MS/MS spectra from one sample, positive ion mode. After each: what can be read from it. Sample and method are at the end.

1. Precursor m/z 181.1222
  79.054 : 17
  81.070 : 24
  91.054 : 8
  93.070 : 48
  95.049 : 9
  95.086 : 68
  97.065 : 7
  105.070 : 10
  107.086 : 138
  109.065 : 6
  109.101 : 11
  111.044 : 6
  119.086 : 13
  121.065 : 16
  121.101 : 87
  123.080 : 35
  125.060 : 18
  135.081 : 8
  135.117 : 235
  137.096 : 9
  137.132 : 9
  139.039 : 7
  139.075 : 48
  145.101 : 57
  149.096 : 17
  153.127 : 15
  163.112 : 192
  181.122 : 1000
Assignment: C11H16O2, seen as [M+H]+. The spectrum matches Dihydroactinidiolide, CC1(C)CCCC2(C)OC(=O)C=C12 (MSI level 2). Belongs to Benzofurans. Elutes at 478 s.
Annotated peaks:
181.122 = C11H17O2+ precursor
163.112 = C11H15O+ loss of H2O
153.127 = C10H17O+ loss of CO
145.101 = C11H13+ loss of 2 H2O
139.075 = C8H11O2+ loss of C3H6
137.132 = C10H17+ loss of CO2
135.117 = C10H15+ loss of CH2O2
125.060 = C7H9O2+ loss of C4H8
123.080 = C8H11O+ loss of C3H6O
121.101 = C9H13+ loss of C2H4O2
121.065 = C8H9O+ loss of C3H8O
119.086 = C9H11+ loss of C2H6O2
111.044 = C6H7O2+ loss of C5H10
109.101 = C8H13+ loss of C3H4O2
107.086 = C8H11+ loss of C3H6O2
105.070 = C8H9+ loss of C3H8O2
97.065 = C6H9O+ loss of C5H8O
95.086 = C7H11+ loss of C4H6O2
93.070 = C7H9+ loss of C4H8O2
91.054 = C7H7+ loss of C4H10O2
81.070 = C6H9+
79.054 = C6H7+

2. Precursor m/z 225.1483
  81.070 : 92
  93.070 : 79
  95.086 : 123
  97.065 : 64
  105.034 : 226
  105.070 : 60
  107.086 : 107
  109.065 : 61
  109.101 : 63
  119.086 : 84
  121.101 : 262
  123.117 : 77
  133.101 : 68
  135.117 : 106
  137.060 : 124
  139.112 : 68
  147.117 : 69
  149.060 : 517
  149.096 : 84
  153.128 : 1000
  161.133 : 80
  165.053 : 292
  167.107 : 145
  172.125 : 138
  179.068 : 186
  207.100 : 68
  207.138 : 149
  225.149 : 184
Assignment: Ion formula C13H21O3+; adduct and structure open. Elutes at 479 s.
Annotated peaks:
225.149 = C13H21O3+ precursor
207.138 = C13H19O2+ loss of H2O
172.125 = C13H16+•
167.107 = C10H15O2+ loss of C3H6O
161.133 = C12H17+ loss of CH2O2 + H2O
153.128 = C10H17O+ loss of C3H4O2
149.096 = C10H13O+ loss of C3H8O2
147.117 = C11H15+ loss of C2H6O3
139.112 = C9H15O+ loss of C4H6O2
137.060 = C8H9O2+ loss of C5H12O
135.117 = C10H15+ loss of C3H6O3
133.101 = C10H13+ loss of C3H8O3
123.117 = C9H15+
121.101 = C9H13+
119.086 = C9H11+
109.101 = C8H13+
109.065 = C7H9O+
107.086 = C8H11+
105.070 = C8H9+
105.034 = C7H5O+
97.065 = C6H9O+
95.086 = C7H11+
93.070 = C7H9+
81.070 = C6H9+

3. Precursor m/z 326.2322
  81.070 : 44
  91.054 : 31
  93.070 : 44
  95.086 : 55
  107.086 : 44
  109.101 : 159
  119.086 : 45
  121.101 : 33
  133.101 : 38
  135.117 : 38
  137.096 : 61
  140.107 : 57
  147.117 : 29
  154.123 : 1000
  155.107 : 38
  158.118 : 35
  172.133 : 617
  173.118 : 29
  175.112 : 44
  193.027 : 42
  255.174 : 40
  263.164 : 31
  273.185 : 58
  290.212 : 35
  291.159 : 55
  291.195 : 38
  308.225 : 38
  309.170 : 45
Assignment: Ion formula C18H32NO4+; adduct and structure open. Elutes at 479 s.
Annotated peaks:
273.185 = C18H25O2+ loss of 2 H2O + NH3
255.174 = C18H23O+ loss of H9NO3
175.112 = C12H15O+
172.133 = C9H18NO2+
154.123 = C9H16NO+
140.107 = C8H14NO+
137.096 = C9H13O+
119.086 = C9H11+
109.101 = C8H13+
107.086 = C8H11+
95.086 = C7H11+
93.070 = C7H9+
81.070 = C6H9+

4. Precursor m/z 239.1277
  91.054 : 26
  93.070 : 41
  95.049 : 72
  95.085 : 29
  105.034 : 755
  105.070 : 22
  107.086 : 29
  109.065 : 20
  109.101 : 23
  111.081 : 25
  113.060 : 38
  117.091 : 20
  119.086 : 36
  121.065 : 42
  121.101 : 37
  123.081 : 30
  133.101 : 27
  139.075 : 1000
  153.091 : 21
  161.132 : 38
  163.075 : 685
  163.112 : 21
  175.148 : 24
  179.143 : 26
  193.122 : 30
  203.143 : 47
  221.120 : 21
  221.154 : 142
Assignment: Likely formula C13H18O4 ([M+H]+, ion C13H19O4+). Class: Benzene and substituted derivatives. Elutes at 480 s.
Annotated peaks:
163.075 = C10H11O2+ loss of C3H8O2
139.075 = C8H11O2+
121.065 = C8H9O+
105.034 = C7H5O+
95.049 = C6H7O+
93.070 = C7H9+

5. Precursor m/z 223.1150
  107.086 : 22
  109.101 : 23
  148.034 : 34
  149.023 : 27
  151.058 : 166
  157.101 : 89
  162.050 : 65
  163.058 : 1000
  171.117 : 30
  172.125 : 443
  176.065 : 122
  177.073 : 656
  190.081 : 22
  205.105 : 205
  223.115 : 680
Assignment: Ion formula C13H19OS+; adduct and structure open. Class: Thiophenols. Elutes at 480 s.
Annotated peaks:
223.115 = C13H19OS+ precursor
205.105 = C13H17S+ loss of H2O
177.073 = C11H13S+ loss of C2H6O
176.065 = C11H12S+•
172.125 = C13H16+•
163.058 = C10H11S+ loss of C3H8O
157.101 = C12H13+ loss of CH6OS
151.058 = C9H11S+ loss of C4H8O

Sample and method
Source given for the study: environmental samples
MS platform: Q Exactive
Study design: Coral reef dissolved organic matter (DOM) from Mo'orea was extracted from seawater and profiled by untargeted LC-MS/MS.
Setting: coral reef, Mo'orea
Method: Q Exactive LC-MS/MS, PPL extract
Material: seawater DOM (PPL extract)
Title: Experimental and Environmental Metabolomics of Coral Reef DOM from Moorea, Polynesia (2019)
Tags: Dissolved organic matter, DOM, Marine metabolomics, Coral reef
